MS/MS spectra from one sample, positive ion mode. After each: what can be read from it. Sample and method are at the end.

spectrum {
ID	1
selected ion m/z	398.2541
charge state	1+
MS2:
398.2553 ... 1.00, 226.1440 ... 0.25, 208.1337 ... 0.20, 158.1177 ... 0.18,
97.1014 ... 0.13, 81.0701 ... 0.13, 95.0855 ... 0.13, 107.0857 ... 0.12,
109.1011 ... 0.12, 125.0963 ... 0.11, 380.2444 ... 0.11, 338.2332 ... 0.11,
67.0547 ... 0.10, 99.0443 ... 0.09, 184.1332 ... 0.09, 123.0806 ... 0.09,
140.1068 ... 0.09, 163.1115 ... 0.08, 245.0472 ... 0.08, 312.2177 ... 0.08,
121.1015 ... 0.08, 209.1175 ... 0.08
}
Ion formula C21H36NO6+; adduct and structure open. Observed at 4.4 min.
Annotated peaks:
m/z 67.0547 C5H7+
m/z 81.0701 C6H9+
m/z 95.0855 C7H11+
m/z 97.1014 C7H13+
m/z 99.0443 C5H7O2+
m/z 107.0857 C8H11+
m/z 109.1011 C8H13+
m/z 121.1015 C9H13+
m/z 140.1068 C8H14NO+
m/z 158.1177 C8H16NO2+
m/z 163.1115 C11H15O+
m/z 184.1332 C10H18NO2+
m/z 208.1337 C12H18NO2+
m/z 209.1175 C12H17O3+
m/z 226.1440 C12H20NO3+
m/z 312.2177 C17H30NO4+ (loss of C4H6O2)
m/z 338.2332 C19H32NO4+ (loss of C2H4O2)
m/z 380.2444 C21H34NO5+ (loss of H2O)
m/z 398.2553 C21H36NO6+ (precursor)

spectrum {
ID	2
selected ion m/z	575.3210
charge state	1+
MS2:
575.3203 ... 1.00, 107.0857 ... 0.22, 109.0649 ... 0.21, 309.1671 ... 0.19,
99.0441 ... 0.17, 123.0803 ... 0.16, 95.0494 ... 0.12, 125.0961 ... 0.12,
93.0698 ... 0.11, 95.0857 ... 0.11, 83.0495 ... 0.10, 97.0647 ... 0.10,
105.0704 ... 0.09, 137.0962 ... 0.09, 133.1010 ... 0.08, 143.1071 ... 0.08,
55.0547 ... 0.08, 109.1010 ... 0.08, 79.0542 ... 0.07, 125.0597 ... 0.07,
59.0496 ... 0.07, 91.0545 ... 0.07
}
Ion formula C32H47O9+; adduct and structure open. Observed at 4.4 min.
Annotated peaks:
m/z 55.0547 C4H7+
m/z 59.0496 C3H7O+
m/z 79.0542 C6H7+
m/z 83.0495 C5H7O+
m/z 91.0545 C7H7+
m/z 93.0698 C7H9+
m/z 95.0494 C6H7O+
m/z 95.0857 C7H11+
m/z 97.0647 C6H9O+
m/z 99.0441 C5H7O2+
m/z 105.0704 C8H9+
m/z 107.0857 C8H11+
m/z 109.0649 C7H9O+
m/z 109.1010 C8H13+
m/z 125.0597 C7H9O2+
m/z 133.1010 C10H13+
m/z 137.0962 C9H13O+
m/z 143.1071 C8H15O2+
m/z 575.3203 C32H47O9+ (precursor)
Structure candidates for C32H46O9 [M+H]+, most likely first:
CCC1OC2(CCC1C)CC1CC(CC3OC3(C)CC(C)C=CC3OC34COC3C(O)C(C)=CC(C(=O)O1)C34O)O2 (6%)
Cucurbitacin A, CC(=O)OC(C)(C)C=CC(=O)C(C)(O)C1C(O)CC2(C)C3CC=C4C(CC(O)C(=O)C4(C)C)C3(CO)C(=O)CC12C (4%)
C=C1C(C)CC(CCC2OC(CCC34CC5OC6C(OC7CCC(CC(=O)OC)OC7C6O3)C5O4)CC2=C)OC1C (3%)
something else (87%)

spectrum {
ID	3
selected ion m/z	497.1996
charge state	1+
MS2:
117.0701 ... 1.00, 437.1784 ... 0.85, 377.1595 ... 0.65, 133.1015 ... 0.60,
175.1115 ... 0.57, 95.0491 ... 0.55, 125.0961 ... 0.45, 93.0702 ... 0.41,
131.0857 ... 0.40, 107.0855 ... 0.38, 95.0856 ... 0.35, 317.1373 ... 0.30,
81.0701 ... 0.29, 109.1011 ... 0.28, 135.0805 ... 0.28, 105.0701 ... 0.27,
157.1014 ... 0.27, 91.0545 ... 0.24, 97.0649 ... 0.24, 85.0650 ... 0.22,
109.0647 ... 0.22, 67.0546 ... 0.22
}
Ion C22H34NaO11+, likely [M+Na]+ of C22H34O11; structure open. Observed at 4.5 min.
Annotated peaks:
m/z 67.0546 C5H7+
m/z 81.0701 C6H9+
m/z 85.0650 C5H9O+
m/z 91.0545 C7H7+
m/z 93.0702 C7H9+
m/z 95.0491 C6H7O+
m/z 95.0856 C7H11+
m/z 97.0649 C6H9O+
m/z 105.0701 C8H9+
m/z 107.0855 C8H11+
m/z 109.0647 C7H9O+
m/z 109.1011 C8H13+
m/z 117.0701 C9H9+
m/z 131.0857 C10H11+
m/z 133.1015 C10H13+
m/z 135.0805 C9H11O+
m/z 157.1014 C12H13+
m/z 175.1115 C12H15O+
m/z 317.1373 C16H22NaO5+
m/z 377.1595 C20H25O7+
m/z 437.1784 C20H30NaO9+ (loss of C2H4O2)

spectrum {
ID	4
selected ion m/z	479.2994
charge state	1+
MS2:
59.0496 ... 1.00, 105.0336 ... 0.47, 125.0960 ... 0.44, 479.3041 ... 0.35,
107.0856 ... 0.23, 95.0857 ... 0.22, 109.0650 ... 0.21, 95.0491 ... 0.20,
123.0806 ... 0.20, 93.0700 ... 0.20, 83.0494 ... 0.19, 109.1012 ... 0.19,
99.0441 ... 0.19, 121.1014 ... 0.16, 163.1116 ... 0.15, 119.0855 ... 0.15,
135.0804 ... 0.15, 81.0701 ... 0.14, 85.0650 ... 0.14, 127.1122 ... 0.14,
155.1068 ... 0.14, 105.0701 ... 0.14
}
Ion formula C27H43O7+; adduct and structure open. Observed at 4.5 min.
Annotated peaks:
m/z 59.0496 C3H7O+
m/z 81.0701 C6H9+
m/z 83.0494 C5H7O+
m/z 85.0650 C5H9O+
m/z 93.0700 C7H9+
m/z 95.0491 C6H7O+
m/z 95.0857 C7H11+
m/z 99.0441 C5H7O2+
m/z 105.0336 C7H5O+
m/z 105.0701 C8H9+
m/z 107.0856 C8H11+
m/z 109.0650 C7H9O+
m/z 109.1012 C8H13+
m/z 119.0855 C9H11+
m/z 121.1014 C9H13+
m/z 127.1122 C8H15O+
m/z 135.0804 C9H11O+
m/z 155.1068 C9H15O2+
m/z 163.1116 C11H15O+
m/z 479.3041 C27H43O7+ (precursor)

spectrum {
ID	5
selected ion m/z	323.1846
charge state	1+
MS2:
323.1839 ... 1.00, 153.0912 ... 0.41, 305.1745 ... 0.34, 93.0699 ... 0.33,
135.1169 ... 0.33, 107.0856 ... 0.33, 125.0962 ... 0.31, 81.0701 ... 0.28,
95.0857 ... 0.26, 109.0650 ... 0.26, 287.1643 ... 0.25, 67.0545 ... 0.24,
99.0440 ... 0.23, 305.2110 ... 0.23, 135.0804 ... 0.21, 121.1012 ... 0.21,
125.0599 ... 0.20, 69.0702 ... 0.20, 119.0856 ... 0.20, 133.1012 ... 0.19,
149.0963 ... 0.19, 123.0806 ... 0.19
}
Best ion formula, uncertain: C18H27O5+. Another ion of the same compound would help confirm this. Observed at 4.5 min.
Annotated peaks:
m/z 67.0545 C5H7+
m/z 69.0702 C5H9+
m/z 81.0701 C6H9+
m/z 93.0699 C7H9+
m/z 95.0857 C7H11+
m/z 99.0440 C5H7O2+
m/z 107.0856 C8H11+
m/z 109.0650 C7H9O+
m/z 119.0856 C9H11+
m/z 121.1012 C9H13+
m/z 125.0599 C7H9O2+
m/z 133.1012 C10H13+
m/z 135.0804 C9H11O+
m/z 135.1169 C10H15+
m/z 149.0963 C10H13O+
m/z 153.0912 C9H13O2+
m/z 287.1643 C18H23O3+ (loss of 2 H2O)
m/z 305.1745 C18H25O4+ (loss of H2O)
m/z 323.1839 C18H27O5+ (precursor)

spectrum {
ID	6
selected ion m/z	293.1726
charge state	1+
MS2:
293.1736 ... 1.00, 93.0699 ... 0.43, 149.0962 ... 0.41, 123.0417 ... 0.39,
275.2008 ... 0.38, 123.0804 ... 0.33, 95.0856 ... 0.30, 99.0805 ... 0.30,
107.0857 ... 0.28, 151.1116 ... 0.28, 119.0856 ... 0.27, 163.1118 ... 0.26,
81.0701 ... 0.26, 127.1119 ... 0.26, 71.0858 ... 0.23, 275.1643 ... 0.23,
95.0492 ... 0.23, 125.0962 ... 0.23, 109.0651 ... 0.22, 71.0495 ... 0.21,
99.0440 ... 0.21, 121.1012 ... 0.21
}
Ion formula C15H26NaO4+; adduct and structure open. Possibly formed in the source. Observed at 4.6 min.
Annotated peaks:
m/z 71.0495 C4H7O+
m/z 71.0858 C5H11+
m/z 81.0701 C6H9+
m/z 93.0699 C7H9+
m/z 95.0492 C6H7O+
m/z 95.0856 C7H11+
m/z 99.0440 C5H7O2+
m/z 99.0805 C6H11O+
m/z 107.0857 C8H11+
m/z 109.0651 C7H9O+
m/z 119.0856 C9H11+
m/z 121.1012 C9H13+
m/z 123.0417 C5H8NaO2+
m/z 127.1119 C8H15O+
m/z 149.0962 C10H13O+
m/z 151.1116 C10H15O+
m/z 163.1118 C11H15O+
m/z 293.1736 C15H26NaO4+ (precursor)

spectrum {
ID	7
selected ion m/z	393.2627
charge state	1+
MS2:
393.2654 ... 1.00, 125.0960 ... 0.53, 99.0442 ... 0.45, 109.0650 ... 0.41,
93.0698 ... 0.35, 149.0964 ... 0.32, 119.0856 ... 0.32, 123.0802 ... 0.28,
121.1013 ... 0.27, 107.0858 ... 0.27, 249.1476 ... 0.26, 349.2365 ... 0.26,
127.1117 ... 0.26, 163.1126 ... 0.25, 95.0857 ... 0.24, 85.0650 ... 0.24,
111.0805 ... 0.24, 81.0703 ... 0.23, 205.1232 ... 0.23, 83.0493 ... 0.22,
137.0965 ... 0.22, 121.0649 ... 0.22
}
Ion formula C23H37O5+; adduct and structure open. Another ion of the same compound would help confirm this. Observed at 4.6 min.
Annotated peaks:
m/z 81.0703 C6H9+
m/z 83.0493 C5H7O+
m/z 85.0650 C5H9O+
m/z 93.0698 C7H9+
m/z 95.0857 C7H11+
m/z 99.0442 C5H7O2+
m/z 107.0858 C8H11+
m/z 109.0650 C7H9O+
m/z 111.0805 C7H11O+
m/z 119.0856 C9H11+
m/z 121.0649 C8H9O+
m/z 121.1013 C9H13+
m/z 127.1117 C8H15O+
m/z 137.0965 C9H13O+
m/z 149.0964 C10H13O+
m/z 163.1126 C11H15O+
m/z 205.1232 C13H17O2+
m/z 349.2365 C21H33O4+ (loss of C2H4O)
m/z 393.2654 C23H37O5+ (precursor)

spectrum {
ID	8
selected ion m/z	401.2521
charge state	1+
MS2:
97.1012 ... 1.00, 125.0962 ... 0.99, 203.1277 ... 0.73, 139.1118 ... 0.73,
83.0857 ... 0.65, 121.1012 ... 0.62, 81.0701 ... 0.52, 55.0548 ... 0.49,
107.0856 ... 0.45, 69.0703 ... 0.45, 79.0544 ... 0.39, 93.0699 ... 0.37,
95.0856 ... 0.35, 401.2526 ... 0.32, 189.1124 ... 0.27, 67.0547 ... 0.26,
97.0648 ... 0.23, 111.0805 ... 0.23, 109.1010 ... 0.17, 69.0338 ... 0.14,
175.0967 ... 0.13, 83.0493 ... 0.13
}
Ion C21H37O7+, likely [M+H]+ of C21H36O7; structure open. Observed at 4.7 min.
Annotated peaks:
m/z 55.0548 C4H7+
m/z 67.0547 C5H7+
m/z 69.0338 C4H5O+
m/z 69.0703 C5H9+
m/z 79.0544 C6H7+
m/z 81.0701 C6H9+
m/z 83.0493 C5H7O+
m/z 83.0857 C6H11+
m/z 93.0699 C7H9+
m/z 95.0856 C7H11+
m/z 97.0648 C6H9O+
m/z 97.1012 C7H13+
m/z 107.0856 C8H11+
m/z 109.1010 C8H13+
m/z 111.0805 C7H11O+
m/z 121.1012 C9H13+
m/z 139.1118 C9H15O+
m/z 175.0967 C8H15O4+
m/z 189.1124 C9H17O4+
m/z 203.1277 C10H19O4+
m/z 401.2526 C21H37O7+ (precursor)
Structure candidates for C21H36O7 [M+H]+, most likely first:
Bonactin, CCC(O)CC1CCC(C(C)C(=O)OC(C)CC2CCC(C(C)C(=O)O)O2)O1 (10%)
something else (90%)

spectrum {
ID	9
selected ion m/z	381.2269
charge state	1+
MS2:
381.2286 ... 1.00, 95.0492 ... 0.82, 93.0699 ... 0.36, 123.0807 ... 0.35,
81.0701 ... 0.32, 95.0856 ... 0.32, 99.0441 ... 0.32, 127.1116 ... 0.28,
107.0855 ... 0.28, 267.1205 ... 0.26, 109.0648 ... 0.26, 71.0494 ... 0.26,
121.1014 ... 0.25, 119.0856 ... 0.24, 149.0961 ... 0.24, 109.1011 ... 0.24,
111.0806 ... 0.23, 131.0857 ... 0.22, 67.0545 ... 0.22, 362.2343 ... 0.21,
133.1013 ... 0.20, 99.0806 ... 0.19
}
Best ion formula, uncertain: C21H33O6+. Observed at 4.7 min.
Annotated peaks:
m/z 67.0545 C5H7+
m/z 71.0494 C4H7O+
m/z 81.0701 C6H9+
m/z 93.0699 C7H9+
m/z 95.0492 C6H7O+
m/z 95.0856 C7H11+
m/z 99.0441 C5H7O2+
m/z 99.0806 C6H11O+
m/z 107.0855 C8H11+
m/z 109.0648 C7H9O+
m/z 109.1011 C8H13+
m/z 111.0806 C7H11O+
m/z 119.0856 C9H11+
m/z 121.1014 C9H13+
m/z 127.1116 C8H15O+
m/z 131.0857 C10H11+
m/z 133.1013 C10H13+
m/z 149.0961 C10H13O+
m/z 381.2286 C21H33O6+ (precursor)

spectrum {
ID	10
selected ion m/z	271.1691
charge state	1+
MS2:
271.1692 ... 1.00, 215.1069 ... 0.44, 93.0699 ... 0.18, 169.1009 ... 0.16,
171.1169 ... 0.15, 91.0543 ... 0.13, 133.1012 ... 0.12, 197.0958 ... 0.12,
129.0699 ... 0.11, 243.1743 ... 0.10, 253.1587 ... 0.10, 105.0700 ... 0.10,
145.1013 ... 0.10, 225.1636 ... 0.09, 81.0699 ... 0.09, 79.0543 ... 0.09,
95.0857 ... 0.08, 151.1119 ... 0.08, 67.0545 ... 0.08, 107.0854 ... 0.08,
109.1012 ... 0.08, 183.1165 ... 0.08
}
Ion formula C18H23O2+; adduct and structure open. Observed at 4.8 min.
Annotated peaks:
m/z 67.0545 C5H7+
m/z 79.0543 C6H7+
m/z 81.0699 C6H9+
m/z 91.0543 C7H7+
m/z 93.0699 C7H9+
m/z 95.0857 C7H11+
m/z 105.0700 C8H9+
m/z 107.0854 C8H11+
m/z 109.1012 C8H13+
m/z 129.0699 C10H9+
m/z 133.1012 C10H13+
m/z 145.1013 C11H13+
m/z 151.1119 C10H15O+
m/z 169.1009 C13H13+
m/z 171.1169 C13H15+
m/z 183.1165 C14H15+ (loss of C4H8O2)
m/z 197.0958 C14H13O+ (loss of C4H10O)
m/z 215.1069 C14H15O2+ (loss of C4H8)
m/z 225.1636 C17H21+ (loss of CH2O2)
m/z 243.1743 C17H23O+ (loss of CO)
m/z 253.1587 C18H21O+ (loss of H2O)
m/z 271.1692 C18H23O2+ (precursor)

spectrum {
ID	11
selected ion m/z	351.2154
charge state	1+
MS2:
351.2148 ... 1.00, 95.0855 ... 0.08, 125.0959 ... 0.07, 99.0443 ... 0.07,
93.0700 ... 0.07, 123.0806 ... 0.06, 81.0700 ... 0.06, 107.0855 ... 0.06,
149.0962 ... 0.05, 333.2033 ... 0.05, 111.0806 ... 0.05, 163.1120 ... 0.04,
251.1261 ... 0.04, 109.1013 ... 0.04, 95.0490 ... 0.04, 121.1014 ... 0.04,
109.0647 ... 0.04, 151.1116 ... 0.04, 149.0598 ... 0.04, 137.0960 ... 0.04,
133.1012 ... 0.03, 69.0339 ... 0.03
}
Ion C20H31O5+, likely [M+H]+ of C20H30O5; structure open. Observed at 4.8 min.
Annotated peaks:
m/z 69.0339 C4H5O+
m/z 81.0700 C6H9+
m/z 93.0700 C7H9+
m/z 95.0490 C6H7O+
m/z 95.0855 C7H11+
m/z 99.0443 C5H7O2+
m/z 107.0855 C8H11+
m/z 109.0647 C7H9O+
m/z 109.1013 C8H13+
m/z 111.0806 C7H11O+
m/z 121.1014 C9H13+
m/z 133.1012 C10H13+
m/z 137.0960 C9H13O+
m/z 149.0598 C9H9O2+
m/z 149.0962 C10H13O+
m/z 151.1116 C10H15O+
m/z 163.1120 C11H15O+
m/z 351.2148 C20H31O5+ (precursor)

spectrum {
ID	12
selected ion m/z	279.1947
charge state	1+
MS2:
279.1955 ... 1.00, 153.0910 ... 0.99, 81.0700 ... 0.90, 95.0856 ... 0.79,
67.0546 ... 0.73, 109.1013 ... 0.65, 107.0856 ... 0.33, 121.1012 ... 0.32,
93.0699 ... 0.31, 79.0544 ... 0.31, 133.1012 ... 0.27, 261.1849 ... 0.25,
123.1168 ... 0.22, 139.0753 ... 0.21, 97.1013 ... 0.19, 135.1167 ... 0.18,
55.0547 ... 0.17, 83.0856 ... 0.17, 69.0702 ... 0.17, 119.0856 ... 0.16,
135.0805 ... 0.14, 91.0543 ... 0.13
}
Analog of FA 18:4; mass difference +1.9793, +O -CH2. (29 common, 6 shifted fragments) That gives C17H26O3 ([M+H]+). The formula is firmer than the structure. Observed at 4.9 min.
Annotated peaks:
m/z 55.0547 C4H7+
m/z 67.0546 C5H7+
m/z 69.0702 C5H9+
m/z 79.0544 C6H7+
m/z 81.0700 C6H9+
m/z 83.0856 C6H11+
m/z 91.0543 C7H7+
m/z 93.0699 C7H9+
m/z 95.0856 C7H11+
m/z 97.1013 C7H13+
m/z 107.0856 C8H11+
m/z 109.1013 C8H13+
m/z 119.0856 C9H11+
m/z 121.1012 C9H13+
m/z 123.1168 C9H15+
m/z 133.1012 C10H13+
m/z 135.0805 C9H11O+
m/z 135.1167 C10H15+
m/z 139.0753 C8H11O2+
m/z 153.0910 C9H13O2+
m/z 261.1849 C17H25O2+ (loss of H2O)
m/z 279.1955 C17H27O3+ (precursor)

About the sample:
Acquired on: Q Exactive
Method: C18 RP-UHPLC Q Exactive positive
Run type: blank
Study: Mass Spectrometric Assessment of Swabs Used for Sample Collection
